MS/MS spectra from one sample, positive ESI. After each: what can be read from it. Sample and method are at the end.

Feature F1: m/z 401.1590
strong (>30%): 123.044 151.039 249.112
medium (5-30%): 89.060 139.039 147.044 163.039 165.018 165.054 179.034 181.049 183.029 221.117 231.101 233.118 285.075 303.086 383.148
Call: Composition C22H25O7+; not identified further. (p = 0.99). Eluted at 3.7 min.
Peaks:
- 89.060 C4H9O2+
- 123.044 C7H7O2+
- 139.039 C7H7O3+
- 147.044 C9H7O2+
- 151.039 C8H7O3+
- 163.039 C9H7O3+
- 165.018 C8H5O4+
- 165.054 C9H9O3+
- 179.034 C9H7O4+
- 181.049 C9H9O4+
- 183.029 C8H7O5+
- 221.117 C13H17O3+
- 231.101 C14H15O3+
- 233.118 C14H17O3+
- 249.112 C14H17O4+
- 285.075 C16H13O5+
- 303.086 C16H15O6+
- 383.148 C22H23O6+

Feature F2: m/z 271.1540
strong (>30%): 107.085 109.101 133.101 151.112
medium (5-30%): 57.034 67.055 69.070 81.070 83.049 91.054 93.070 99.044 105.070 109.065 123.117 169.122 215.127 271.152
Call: Composition C14H23O5+; not identified further. (p = 0.99). Eluted at 3.8 min.
Peaks:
- 57.034 C3H5O+
- 67.055 C5H7+
- 69.070 C5H9+
- 81.070 C6H9+
- 83.049 C5H7O+
- 91.054 C7H7+
- 93.070 C7H9+
- 99.044 C5H7O2+
- 105.070 C8H9+
- 107.085 C8H11+
- 109.065 C7H9O+
- 109.101 C8H13+
- 123.117 C9H15+
- 133.101 C10H13+
- 151.112 C10H15O+
- 169.122 C10H17O2+
- 215.127 C11H19O4+
- 271.152 C14H23O5+ precursor

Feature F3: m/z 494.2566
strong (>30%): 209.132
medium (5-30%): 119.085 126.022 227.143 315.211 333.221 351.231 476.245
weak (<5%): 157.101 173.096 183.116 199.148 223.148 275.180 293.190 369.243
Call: Composition C26H40NO6S+; not identified further. Likely class: Steroids and steroid derivatives. (p = 0.97). Eluted at 3.7 min.
Peaks:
- 119.085 C9H11+
- 126.022 C2H8NO3S+
- 199.148 C15H19+
- 209.132 C16H17+
- 227.143 C16H19O+
- 315.211 C24H27+
- 333.221 C24H29O+
- 351.231 C24H31O2+
- 476.245 C26H38NO5S+

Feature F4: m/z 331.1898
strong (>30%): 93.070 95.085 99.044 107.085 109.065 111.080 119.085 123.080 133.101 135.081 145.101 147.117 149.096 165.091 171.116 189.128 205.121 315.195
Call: Composition C20H27O4+; not identified further. (p = 1.00). Eluted at 3.8 min.
Peaks:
- 93.070 C7H9+
- 95.085 C7H11+
- 99.044 C5H7O2+
- 107.085 C8H11+
- 109.065 C7H9O+
- 111.080 C7H11O+
- 119.085 C9H11+
- 123.080 C8H11O+
- 133.101 C10H13+
- 135.081 C9H11O+
- 145.101 C11H13+
- 147.117 C11H15+
- 149.096 C10H13O+
- 165.091 C10H13O2+
- 171.116 C13H15+
- 189.128 C13H17O+

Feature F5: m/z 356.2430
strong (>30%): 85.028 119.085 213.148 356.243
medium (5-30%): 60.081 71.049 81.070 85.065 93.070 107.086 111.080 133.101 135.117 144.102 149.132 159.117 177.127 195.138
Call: acylcarnitine; CAR 12:2;O; C19H33NO5; [M+H]+. Eluted at 3.8 min.
Peaks:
- 60.081 C3H10N+
- 71.049 C4H7O+
- 81.070 C6H9+
- 85.028 C4H5O2+
- 85.065 C5H9O+
- 93.070 C7H9+
- 107.086 C8H11+
- 111.080 C7H11O+
- 119.085 C9H11+
- 133.101 C10H13+
- 135.117 C10H15+
- 144.102 C7H14NO2+
- 149.132 C11H17+
- 159.117 C12H15+
- 177.127 C12H17O+
- 195.138 C12H19O2+
- 213.148 C12H21O3+
- 356.243 C19H34NO5+ precursor

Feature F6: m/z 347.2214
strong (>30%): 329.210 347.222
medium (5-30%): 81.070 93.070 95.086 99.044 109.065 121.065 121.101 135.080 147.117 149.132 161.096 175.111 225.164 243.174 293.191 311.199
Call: Composition C21H31O4+; not identified further. (p = 1.00). Eluted at 3.7 min.
Chance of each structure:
- CC12CCCC=C1CCC1C2C(=O)CC2(C)C1CCC2(O)C(=O)CO as [M+H]+, p=0.10
- 21-hydroxy-5beta-pregnane-3,11,20-trione, CC12CC(=O)C3C(CCC4CC(=O)CCC43C)C1CCC2C(=O)CO as [M+H]+, p=0.09
- Tetrahydrocortisone, CC12CCC(O)CC1CCC1C2C(=O)CC2(C)C1CCC2(O)C(=O)CO as [M+H-H2O]+, p=0.08
- other, p=0.73
Peaks:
- 81.070 C6H9+
- 93.070 C7H9+
- 95.086 C7H11+
- 99.044 C5H7O2+
- 109.065 C7H9O+
- 121.065 C8H9O+
- 135.080 C9H11O+
- 147.117 C11H15+
- 149.132 C11H17+
- 161.096 C11H13O+
- 175.111 C12H15O+
- 225.164 C17H21+
- 243.174 C17H23O+
- 329.210 C21H29O3+
- 347.222 C21H31O4+ precursor

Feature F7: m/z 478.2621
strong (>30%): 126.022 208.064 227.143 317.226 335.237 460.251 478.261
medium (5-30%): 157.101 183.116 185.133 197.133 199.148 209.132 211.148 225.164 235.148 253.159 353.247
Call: Composition C26H40NO5S+; not identified further. Likely class: Steroids and steroid derivatives. (p = 1.00). Eluted at 3.8 min.
Peaks:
- 126.022 C2H8NO3S+
- 157.101 C12H13+
- 183.116 C14H15+
- 185.133 C14H17+
- 197.133 C15H17+
- 199.148 C15H19+
- 208.064 C7H14NO4S+
- 209.132 C16H17+
- 211.148 C16H19+
- 225.164 C17H21+
- 227.143 C16H19O+
- 235.148 C18H19+
- 253.159 C18H21O+
- 317.226 C24H29+
- 335.237 C24H31O+
- 353.247 C24H33O2+
- 460.251 C26H38NO4S+
- 478.261 C26H40NO5S+ precursor

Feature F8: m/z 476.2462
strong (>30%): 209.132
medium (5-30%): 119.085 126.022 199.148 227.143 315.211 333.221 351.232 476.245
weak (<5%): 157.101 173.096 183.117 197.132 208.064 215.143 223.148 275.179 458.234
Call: Composition C26H38NO5S+; not identified further. Likely class: Steroids and steroid derivatives. May be an in-source fragment. (p = 0.95). Eluted at 3.7 min.
Peaks:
- 119.085 C9H11+
- 126.022 C2H8NO3S+
- 199.148 C15H19+
- 209.132 C16H17+
- 227.143 C16H19O+
- 315.211 C24H27+
- 333.221 C24H29O+
- 351.232 C24H31O2+
- 476.245 C26H38NO5S+ precursor

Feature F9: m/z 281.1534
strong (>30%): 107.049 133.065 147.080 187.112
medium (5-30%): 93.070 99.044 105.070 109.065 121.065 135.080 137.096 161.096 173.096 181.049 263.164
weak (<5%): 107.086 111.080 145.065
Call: Composition C19H21O2+; not identified further. (p = 0.98). Eluted at 3.7 min.
Peaks:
- 93.070 C7H9+
- 99.044 C5H7O2+
- 105.070 C8H9+
- 107.049 C7H7O+
- 107.086 C8H11+
- 109.065 C7H9O+
- 111.080 C7H11O+
- 121.065 C8H9O+
- 133.065 C9H9O+
- 135.080 C9H11O+
- 137.096 C9H13O+
- 145.065 C10H9O+
- 147.080 C10H11O+
- 161.096 C11H13O+
- 173.096 C12H13O+
- 187.112 C13H15O+

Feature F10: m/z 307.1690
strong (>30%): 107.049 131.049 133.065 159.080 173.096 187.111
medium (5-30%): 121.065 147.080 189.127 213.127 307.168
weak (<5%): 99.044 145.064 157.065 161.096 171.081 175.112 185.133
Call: Composition C21H23O2+; not identified further. (p = 0.98). Eluted at 3.8 min.
Peaks:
- 107.049 C7H7O+
- 121.065 C8H9O+
- 131.049 C9H7O+
- 133.065 C9H9O+
- 147.080 C10H11O+
- 157.065 C11H9O+
- 159.080 C11H11O+
- 173.096 C12H13O+
- 187.111 C13H15O+
- 189.127 C13H17O+
- 213.127 C15H17O+
- 307.168 C21H23O2+ precursor

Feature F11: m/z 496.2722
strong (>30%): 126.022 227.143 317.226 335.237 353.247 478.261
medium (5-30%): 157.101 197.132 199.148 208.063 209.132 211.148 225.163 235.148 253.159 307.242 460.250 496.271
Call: Composition C26H42NO6S+; not identified further. (p = 1.00). Eluted at 3.8 min.
Peaks:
- 126.022 C2H8NO3S+
- 157.101 C12H13+
- 197.132 C15H17+
- 199.148 C15H19+
- 208.063 C7H14NO4S+
- 209.132 C16H17+
- 211.148 C16H19+
- 225.163 C17H21+
- 227.143 C16H19O+
- 235.148 C18H19+
- 253.159 C18H21O+
- 307.242 C23H31+
- 317.226 C24H29+
- 335.237 C24H31O+
- 353.247 C24H33O2+
- 460.250 C26H38NO4S+
- 478.261 C26H40NO5S+
- 496.271 C26H42NO6S+ precursor

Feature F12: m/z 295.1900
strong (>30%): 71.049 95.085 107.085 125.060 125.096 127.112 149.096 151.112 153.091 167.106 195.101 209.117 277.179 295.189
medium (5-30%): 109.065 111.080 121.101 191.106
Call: Composition C17H27O4+; not identified further. (p = 0.99). Eluted at 3.8 min.
Peaks:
- 71.049 C4H7O+
- 95.085 C7H11+
- 107.085 C8H11+
- 109.065 C7H9O+
- 111.080 C7H11O+
- 125.060 C7H9O2+
- 125.096 C8H13O+
- 127.112 C8H15O+
- 149.096 C10H13O+
- 151.112 C10H15O+
- 153.091 C9H13O2+
- 167.106 C10H15O2+
- 191.106 C12H15O2+
- 195.101 C11H15O3+
- 209.117 C12H17O3+
- 277.179 C17H25O3+
- 295.189 C17H27O4+ precursor

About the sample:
Source given for the study: environmental samples
Mass spectrometer: Q Exactive
Study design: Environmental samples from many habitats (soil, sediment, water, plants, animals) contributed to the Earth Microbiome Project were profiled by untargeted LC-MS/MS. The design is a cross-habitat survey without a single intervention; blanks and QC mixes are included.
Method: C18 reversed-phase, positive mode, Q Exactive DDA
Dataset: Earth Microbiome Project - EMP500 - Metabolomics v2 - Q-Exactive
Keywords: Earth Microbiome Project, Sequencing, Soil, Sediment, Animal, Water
